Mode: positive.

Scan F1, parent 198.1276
- s >33%: 91.054 [C7H7+ loss of C7H9N]
- m 8-33%: 198.128 [precursor] / 180.138
- w <8%: 181.101 [C14H13+ loss of NH3] / 106.065
Annotation: The ion is C14H16N+. Likely class: Benzene and substituted derivatives. Confidence 1.00. Observed at 4.6 min.

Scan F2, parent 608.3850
- s >33%: 89.060 [C4H9O2+] / 133.086 [C6H13O3+]
- m 8-33%: 177.112 [C8H17O4+] / 87.044 [C4H7O2+]
- w <8%: 591.360 [C26H55O14+ loss of NH3] / 131.070 [C6H11O3+] / 175.097 / 455.477 / 221.137 / 348.819
Annotation: C26H54O14, seen as [M+NH4]+; assigned to HO-PEG13-OH, OCCOCCOCCOCCOCCOCCOCCOCCOCCOCCOCCOCCOCCO. Likely class: Organooxygen compounds. Confidence 0.97. Observed at 4.6 min.
Chance of each structure for C26H54O14 [M+NH4]+: 0.97 HO-PEG13-OH, OCCOCCOCCOCCOCCOCCOCCOCCOCCOCCOCCOCCOCCO | 0.03 not listed

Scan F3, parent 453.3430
- s >33%: 453.343 [precursor] / 435.333 [C24H43N4O3+ loss of H2O]
- m 8-33%: 209.165 [C12H21N2O+] / 100.112 [C6H14N+] / 210.149 [C12H20NO2+] / 226.191 [C12H24N3O+] / 336.228 [C18H30N3O3+ loss of C6H15NO] / 182.154 [C11H20NO+]
- w <8%: 326.280 [C18H36N3O2+ loss of C6H9NO2] / 139.086 [C7H11N2O+] / 128.070 [C6H10NO2+] / 83.086 [C6H11+] / 228.159 [C12H22NO3+] / 111.044 [C6H7O2+]
Annotation: The ion is C24H45N4O4+. Likely class: Lactams. Confidence 1.00. Observed at 4.7 min.

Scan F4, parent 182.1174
- s >33%: 182.118 [precursor] / 164.107 [C10H14NO+ loss of H2O]
- m 8-33%: 122.096 [C8H12N+ loss of C2H4O2] / 140.107 [C8H14NO+ loss of C2H2O] / 136.112 [C9H14N+ loss of CH2O2]
- w <8%: 100.112 / 83.086
Annotation: Likely formula C10H15NO2 ([M+H]+, ion C10H16NO2+). Confidence 0.91. Observed at 4.8 min.

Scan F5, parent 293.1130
- s >33%: 190.086 [C11H12NO2+ loss of C3H5NO3]
- m 8-33%: 275.102 [C14H15N2O4+ loss of H2O] / 293.112 [precursor] / 204.102 [C12H14NO2+ loss of C2H3NO3] / 257.092 [C14H13N2O3+ loss of 2 H2O] / 275.133 / 276.123
- w <8%: 248.128 / 162.091 [C10H12NO+ loss of C4H5NO4] / 232.096 [C13H14NO3+ loss of CH3NO2] / 247.144 / 229.123 / 124.076 [C7H10NO+ loss of C7H7NO4] / 121.065 [C8H9O+ loss of C6H8N2O4]
Annotation: Tentative composition C14H17N2O5+. Confidence 0.52. Observed at 4.8 min.

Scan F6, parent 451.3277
- s >33%: 210.149 [C12H20NO2+] / 354.239 [C18H32N3O4+ loss of C6H11N] / 337.212 [C18H29N2O4+ loss of C6H14N2]
- m 8-33%: 451.329 [precursor] / 98.096 [C6H12N+] / 182.154 [C11H20NO+] / 227.176 [C12H23N2O2+] / 128.070 [C6H10NO2+] / 336.228 [C18H30N3O3+ loss of C6H13NO] / 100.112 [C6H14N+] / 237.157 / 209.165 [C12H21N2O+]
- w <8%: 228.159 [C12H22NO3+] / 207.149 [C12H19N2O+]
Annotation: Likely formula C24H42N4O4 ([M+H]+, ion C24H43N4O4+). Likely class: Lactams. Confidence 0.85. Observed at 4.8 min.
Chance of each structure for C24H42N4O4 [M+H]+: 0.15 O=C1CCCCC(=O)NCCCCCCNC(=O)CCCCC(=O)NCCCCC=CN1 (in silico) | 0.85 not listed

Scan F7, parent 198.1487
- s >33%: 170.154 [C10H20NO+ loss of CO] / 91.054 [C7H7+ loss of C4H13NO2] / 198.149 [precursor]
- m 8-33%: 88.112 [C5H14N+ loss of C6H6O2] / 180.138 [C11H18NO+ loss of H2O]
- w <8%: 152.143 [C10H18N+ loss of CH2O2] / 85.065 [C5H9O+ loss of C6H11NO] / 152.107 / 115.964 / 181.101 / 83.049 / 106.065 / 97.991
Annotation: The ion is C11H20NO2+. Confidence 1.00. Observed at 4.8 min.

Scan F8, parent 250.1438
- s >33%: 250.144 [precursor] / 138.055 [C7H8NO2+ loss of C7H12O] / 206.118 [C12H16NO2+ loss of C2H4O]
- w <8%: 232.133 [C14H18NO2+ loss of H2O] / 188.107 [C12H14NO+ loss of C2H6O2] / 204.138 [C13H18NO+ loss of CH2O2] / 110.060 [C6H8NO+ loss of C8H12O2] / 232.097 / 96.081 / 122.060
Annotation: The ion is C14H20NO3+. Confidence 0.99. Observed at 4.8 min.

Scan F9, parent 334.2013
- s >33%: 334.201 [precursor]
- m 8-33%: 140.071 [C7H10NO2+ loss of C12H18O2]
- w <8%: 293.149 / 316.154 / 316.195 / 289.155 / 288.196 [C18H26NO2+ loss of CH2O2] / 94.065 [C6H8N+] / 262.216 [C17H28NO+ loss of C2O3] / 270.186 [C18H24NO+ loss of CH2O2 + H2O] / 316.228 / 109.065 [C7H9O+] / 82.065 [C5H8N+] / 316.120
Annotation: The ion is C19H28NO4+. Confidence 0.99. Observed at 4.8 min.

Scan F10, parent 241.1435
- s >33%: 167.070 [C9H11O3+ loss of C4H10O] / 223.133 [C13H19O3+ loss of H2O] / 241.143 [precursor] / 109.101 [C8H13+ loss of C5H8O4] / 163.112 [C11H15O+ loss of C2H6O3] / 97.065 [C6H9O+ loss of C7H12O3] / 205.123 [C13H17O2+ loss of 2 H2O] / 99.044 [C5H7O2+ loss of C8H14O2]
- m 8-33%: 111.080 [C7H11O+ loss of C6H10O3] / 137.096 [C9H13O+ loss of C4H8O3] / 121.101 [C9H13+ loss of C4H8O4] / 107.085 [C8H11+ loss of C5H10O4] / 125.060 [C7H9O2+ loss of C6H12O2] / 123.080 [C8H11O+ loss of C5H10O3]
Annotation: Likely formula C13H20O4 ([M+H]+, ion C13H21O4+). Confidence 0.86. Observed at 4.9 min.

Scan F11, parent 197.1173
- s >33%: 179.107 [C11H15O2+ loss of H2O] / 197.117 [precursor] / 135.117 [C10H15+ loss of CH2O3] / 133.101 [C10H13+ loss of CH2O2 + H2O] / 107.086 [C8H11+ loss of C3H6O3]
- m 8-33%: 161.096 [C11H13O+ loss of 2 H2O] / 109.101 [C8H13+ loss of C3H4O3] / 93.070 [C7H9+ loss of C4H8O3] / 151.112 [C10H15O+ loss of CH2O2]
- w <8%: 137.096 [C9H13O+ loss of C2H4O2] / 105.070 [C8H9+ loss of C3H8O3] / 121.065 [C8H9O+ loss of C3H8O2] / 119.086 [C9H11+ loss of C2H6O3] / 91.054 [C7H7+ loss of C4H10O3]
Annotation: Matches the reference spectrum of Loliolide. Formula C11H16O3, ion [M+H]+, structure CC1(C)CC(O)CC2(C)OC(=O)C=C12. Class: Organoheterocyclic compounds / Benzofurans. Observed at 5.0 min.

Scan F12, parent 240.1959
- s >33%: 104.071 [C4H10NO2+ loss of C10H16] / 240.196 [precursor] / 172.133 [C9H18NO2+ loss of C5H8]
- m 8-33%: 87.044 [C4H7O2+ loss of C10H19N] / 86.060 [C4H8NO+ loss of C10H18O] / 116.071 [C5H10NO2+ loss of C9H16] / 170.118 [C9H16NO2+ loss of C5H10]
- w <8%: 98.060 [C5H8NO+ loss of C9H18O] / 102.055 / 222.148
Annotation: Likely formula C14H25NO2 ([M+H]+, ion C14H26NO2+). Confidence 0.93. Observed at 5.0 min.
Chance of each structure for C14H25NO2 [M+H]+: 0.11 CC(C)=CCN(CC=C(C)C)CCCC(=O)O (in silico) | 0.89 not listed

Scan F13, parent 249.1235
- s >33%: 204.102 [C12H14NO2+ loss of CH3NO] / 190.086 [C11H12NO2+ loss of C2H5NO]
- m 8-33%: 232.097 [C13H14NO3+ loss of NH3] / 249.124 [precursor]
- w <8%: 162.091 / 176.107
Annotation: Likely formula C13H16N2O3 ([M+H]+, ion C13H17N2O3+). Confidence 0.93. Observed at 5.0 min.
Chance of each structure for C13H16N2O3 [M+H]+: 0.30 2-(5-methoxy-1,3-dimethyl-2-oxoindol-3-yl)acetamide, COc1ccc2c(c1)C(C)(CC(N)=O)C(=O)N2C | 0.70 not listed

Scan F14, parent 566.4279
- s >33%: 566.428 [precursor]
- m 8-33%: 548.417 [C30H54N5O4+ loss of H2O] / 114.091 [C6H12NO+] / 213.196 [C12H25N2O+] / 209.165 [C12H21N2O+] / 326.280 [C18H36N3O2+] / 196.170 [C12H22NO+] / 100.112 [C6H14N+] / 439.365 [C24H47N4O3+ loss of C6H9NO2] / 322.249 [C18H32N3O2+]
- w <8%: 435.333 [C24H43N4O3+ loss of C6H13NO2] / 96.081 [C6H10N+] / 309.254 [C18H33N2O2+] / 228.160 [C12H22NO3+]
Annotation: Likely formula C30H55N5O5 ([M+H]+, ion C30H56N5O5+). Likely class: Lactams. Confidence 0.95. Observed at 5.0 min.

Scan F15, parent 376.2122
- s >33%: 376.212 [precursor]
- m 8-33%: 206.118 [C12H16NO2+ loss of C9H14O3] / 358.202 [C21H28NO4+ loss of H2O]
- w <8%: 332.222 [C20H30NO3+ loss of CO2] / 107.086 [C8H11+] / 153.091 [C9H13O2+] / 125.096 [C8H13O+] / 93.070 [C7H9+] / 340.192 / 298.181 [C19H24NO2+ loss of C2H6O3] / 316.192 [C19H26NO3+ loss of C2H4O2] / 109.065 [C7H9O+] / 335.153 / 314.211 [C20H28NO2+ loss of CH2O3]
Annotation: The ion is C21H30NO5+. Confidence 1.00. Observed at 5.0 min.

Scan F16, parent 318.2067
- s >33%: 318.207 [precursor]
- w <8%: 272.201 [C18H26NO+ loss of CH2O2] / 100.076 [C5H10NO+] / 145.102 [C11H13+ loss of C8H15NO3] / 300.163 / 300.197 / 277.181 / 167.057 [C8H9NO3+•] / 283.153 / 193.086 [C11H13O3+ loss of C8H15N] / 300.128 / 229.143 / 277.151 / 105.070 [C8H9+]
Annotation: The ion is C19H28NO3+. Confidence 0.91. Observed at 5.0 min.

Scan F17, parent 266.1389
- s >33%: 248.128 [C14H18NO3+ loss of H2O] / 147.117 [C11H15+ loss of C3H5NO4] / 188.107 [C12H14NO+ loss of C2H6O3] / 249.112 [C14H17O4+ loss of NH3] / 149.133 [C11H17+ loss of C3H3NO4] / 202.122 [C13H16NO+ loss of CH2O2 + H2O] / 266.139 [precursor] / 121.101 [C9H13+ loss of C5H7NO4]
- m 8-33%: 93.070 [C7H9+ loss of C7H11NO4] / 145.101 [C11H13+ loss of C3H7NO4] / 230.117 [C14H16NO2+ loss of 2 H2O] / 220.133 [C13H18NO2+ loss of CH2O2]
- w <8%: 193.123 [C12H17O2+ loss of C2H3NO2] / 248.167
Annotation: The ion is C14H20NO4+. Confidence 0.99. Observed at 5.1 min.

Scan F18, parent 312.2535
- s >33%: 186.149 [C10H20NO2+ loss of C8H14O] / 276.232 [C18H30NO+ loss of 2 H2O] / 294.243 [C18H32NO2+ loss of H2O]
- m 8-33%: 312.254 [precursor] / 168.138 [C10H18NO+ loss of C8H16O2]
- w <8%: 138.128 [C9H16N+ loss of C9H18O3] / 277.144 / 295.154 / 142.122 / 222.128 / 295.117 / 150.128 / 109.101
Annotation: Likely formula C18H33NO3 ([M+H]+, ion C18H34NO3+). Confidence 0.87. Observed at 5.1 min.

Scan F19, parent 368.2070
- s >33%: 315.160 [C19H23O4+ loss of 2 H2O + NH3] / 333.171 [C19H25O5+ loss of H2O + NH3] / 351.144 / 333.134 / 351.182 / 287.165 [C18H23O3+ loss of CH7NO3]
- m 8-33%: 269.154 [C18H21O2+ loss of CH9NO4] / 305.176 / 305.140 / 287.128 [C17H19O4+ loss of C2H11NO2] / 315.123 / 368.206 [precursor] / 259.134 [C16H19O3+ loss of C3H11NO3] / 350.162
Annotation: Likely formula C19H26O6 ([M+NH4]+, ion C19H30NO6+). Confidence 0.95. Observed at 5.1 min.

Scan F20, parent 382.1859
- s >33%: 365.160 [C19H25O7+ loss of NH3] / 347.149 [C19H23O6+ loss of H2O + NH3] / 301.144 [C18H21O4+ loss of CH7NO3] / 382.184 [precursor] / 329.138 [C19H21O5+ loss of 2 H2O + NH3] / 319.153 / 329.175
- m 8-33%: 347.186 / 273.149 [C17H21O3+ loss of C2H7NO4] / 259.133 [C16H19O3+ loss of C3H9NO4] / 283.134 [C18H19O3+ loss of CH9NO4] / 171.117 [C13H15+] / 365.198 / 255.138 [C17H19O2+ loss of C2H9NO5]
Annotation: The ion is C19H28NO7+. Confidence 1.00. Observed at 5.1 min.

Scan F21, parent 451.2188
- s >33%: 434.192 [C21H28N3O7+ loss of NH3] / 345.181 [C19H25N2O4+ loss of C2H6N2O3] / 363.191 [C19H27N2O5+ loss of C2H4N2O2]
- m 8-33%: 229.134 [C14H17N2O+] / 372.193 [C20H26N3O4+ loss of CH5NO3] / 390.203 [C20H28N3O5+ loss of CH3NO2] / 256.145 [C15H18N3O+ loss of C6H13NO6]
- w <8%: 389.171 / 416.175 / 327.168 / 83.049
Annotation: Tentative composition C21H31N4O7+. Confidence 0.55. Observed at 5.1 min.

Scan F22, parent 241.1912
- s >33%: 241.191 [precursor] / 224.165 [C13H22NO2+ loss of NH3]
- m 8-33%: 180.138 [C11H18NO+ loss of C2H7NO] / 223.181 [C13H23N2O+ loss of H2O] / 223.133 / 121.101 [C9H13+ loss of C4H12N2O2]
- w <8%: 119.085 [C9H11+ loss of C4H14N2O2] / 163.112 [C11H15O+ loss of C2H10N2O] / 205.122 / 95.086 [C7H11+ loss of C6H14N2O2] / 159.117 [C12H15+ loss of CH10N2O2] / 177.128 [C12H17O+ loss of CH8N2O] / 107.086 [C8H11+ loss of C5H14N2O2] / 135.117 [C10H15+ loss of C3H10N2O2]
Annotation: The ion is C13H25N2O2+. Confidence 0.93. Observed at 5.1 min.

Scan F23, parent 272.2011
- s >33%: 272.201 [precursor]
- m 8-33%: 254.190 [C18H24N+ loss of H2O] / 172.112 [C12H14N+ loss of C6H12O]
- w <8%: 212.144 [C15H18N+ loss of C3H8O] / 214.159 [C15H20N+ loss of C3H6O] / 158.097 [C11H12N+ loss of C7H14O] / 188.143 [C13H18N+ loss of C5H8O] / 230.154 [C15H20NO+ loss of C3H6] / 160.112 [C11H14N+ loss of C7H12O] / 185.120 [C13H15N+•] / 198.128 [C14H16N+ loss of C4H10O] / 186.128 [C13H16N+ loss of C5H10O] / 215.167 [C15H21N+•] / 184.112 [C13H14N+ loss of C5H12O]
Annotation: Likely formula C18H25NO ([M+H]+, ion C18H26NO+). Confidence 0.92. Observed at 5.1 min.

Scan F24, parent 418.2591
- s >33%: 418.260 [precursor]
- m 8-33%: 215.167 [C15H21N+•] / 214.159 [C15H20N+] / 200.143 [C14H18N+]
- w <8%: 144.081 [C10H10N+] / 212.144 [C15H18N+] / 270.221 [C19H28N+ loss of C5H8O5] / 187.136 / 377.160 / 146.097 [C10H12N+] / 400.249 [C24H34NO4+ loss of H2O] / 125.082 / 358.237 [C22H32NO3+ loss of C2H4O2] / 186.128 [C13H16N+]
Annotation: Likely formula C24H35NO5 ([M+H]+, ion C24H36NO5+). Confidence 0.76. Observed at 5.1 min.

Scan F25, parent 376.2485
- s >33%: 376.249 [precursor]
- m 8-33%: 234.149 [C14H20NO2+ loss of C8H14O2]
- w <8%: 204.175 [C14H22N+ loss of C8H12O4] / 154.086 [C8H12NO2+] / 335.151 / 358.239 [C22H32NO3+ loss of H2O] / 358.168 / 330.207 [C20H28NO3+ loss of C2H6O] / 206.118 [C12H16NO2+ loss of C10H18O2] / 359.156 / 105.070 [C8H9+] / 235.156 / 109.102 [C8H13+] / 317.139
Annotation: The ion is C22H34NO4+. Confidence 0.99. Observed at 5.2 min.

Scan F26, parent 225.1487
- s >33%: 85.029 [C4H5O2+ loss of C9H16O] / 207.138 [C13H19O2+ loss of H2O] / 123.117 [C9H15+ loss of C4H6O3] / 99.044 [C5H7O2+ loss of C8H14O] / 225.148 [precursor]
- m 8-33%: 123.081 [C8H11O+ loss of C5H10O2] / 167.107 [C10H15O2+ loss of C3H6O] / 107.086 [C8H11+ loss of C5H10O3] / 183.138 [C11H19O2+ loss of C2H2O] / 109.065 [C7H9O+ loss of C6H12O2] / 121.101 [C9H13+ loss of C4H8O3] / 149.096 [C10H13O+ loss of C3H8O2] / 151.076 [C9H11O2+ loss of C4H10O] / 155.107 [C9H15O2+ loss of C4H6O]
Annotation: The ion is C13H21O3+. Confidence 1.00. Observed at 5.2 min.

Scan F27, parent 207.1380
- s >33%: 85.029 [C4H5O2+ loss of C9H14] / 207.139 [precursor] / 189.127 [C13H17O+ loss of H2O] / 123.117 [C9H15+ loss of C4H4O2]
- m 8-33%: 161.096 [C11H13O+ loss of C2H6O] / 149.096 [C10H13O+ loss of C3H6O] / 147.117 [C11H15+ loss of C2H4O2] / 119.085 [C9H11+ loss of C4H8O2] / 123.080 [C8H11O+ loss of C5H8O] / 107.086 [C8H11+ loss of C5H8O2] / 161.133 [C12H17+ loss of CH2O2] / 189.091 / 105.070 [C8H9+ loss of C5H10O2] / 133.101 [C10H13+ loss of C3H6O2]
Annotation: The ion is C13H19O2+. Confidence 0.99. Observed at 5.2 min.

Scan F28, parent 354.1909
- s >33%: 319.154 [C18H23O5+ loss of H2O + NH3] / 337.165 [C18H25O6+ loss of NH3] / 301.143 [C18H21O4+ loss of 2 H2O + NH3] / 273.149 [C17H21O3+ loss of CH7NO3] / 291.159 [C17H23O4+ loss of CH5NO2] / 208.120 / 255.138 [C17H19O2+ loss of CH9NO4]
- m 8-33%: 337.128 / 250.129 [C10H20NO6+ loss of C8H8] / 291.123 [C16H19O5+ loss of C2H9NO] / 259.133 [C16H19O3+ loss of C2H9NO3] / 245.154 [C16H21O2+ loss of C2H7NO4] / 277.145 / 147.065 [C6H11O4+]
Annotation: The ion is C18H28NO6+. Confidence 1.00. Observed at 5.3 min.

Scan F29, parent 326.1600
- s >33%: 291.123 [C16H19O5+ loss of H2O + NH3] / 309.133 [C16H21O6+ loss of NH3] / 263.128 [C15H19O4+ loss of CH5NO2] / 245.118 [C15H17O3+ loss of CH7NO3] / 199.112 [C14H15O+ loss of C2H9NO5] / 291.159 / 217.123 [C14H17O2+ loss of C2H7NO4]
- m 8-33%: 273.112 [C16H17O4+ loss of 2 H2O + NH3] / 203.107 [C13H15O2+ loss of C3H9NO4] / 309.171 / 159.117 [C12H15+ loss of C4H9NO6] / 193.086 [C11H13O3+ loss of C5H11NO3] / 308.151 / 227.107 [C15H15O2+ loss of CH9NO4]
Annotation: The ion is C16H24NO6+. Confidence 1.00. Observed at 5.3 min.

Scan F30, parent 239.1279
- s >33%: 113.060 [C6H9O2+ loss of C7H10O2] / 155.070 [C8H11O3+ loss of C5H8O] / 239.127 [precursor] / 221.117 [C13H17O3+ loss of H2O] / 183.065 [C9H11O4+ loss of C4H8] / 193.122 [C12H17O2+ loss of CH2O2]
- m 8-33%: 179.107 [C11H15O2+ loss of C2H4O2] / 153.091 [C9H13O2+ loss of C4H6O2] / 175.112 [C12H15O+ loss of CH2O2 + H2O] / 83.049 [C5H7O+ loss of C8H12O3] / 161.096 [C11H13O+ loss of C2H6O3] / 137.096 [C9H13O+ loss of C4H6O3] / 125.096 [C8H13O+ loss of C5H6O3] / 137.060 [C8H9O2+ loss of C5H10O2]
Annotation: The ion is C13H19O4+. Confidence 0.99. Observed at 5.3 min.

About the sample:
Source given for the study: environmental samples
Mass spectrometer: Q Exactive
Preparation in this study: Seawater acidified, solid phase extraction on PPL cartridges, eluted with 100% methanol; reverse phase C18 LC-MS on Q Exactive, positive electrospray.
Method: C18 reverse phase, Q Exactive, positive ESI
Extract: solid phase extraction (PPL), methanol
Material: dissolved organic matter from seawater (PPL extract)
Title: Lab ETNP 2017 and 2018
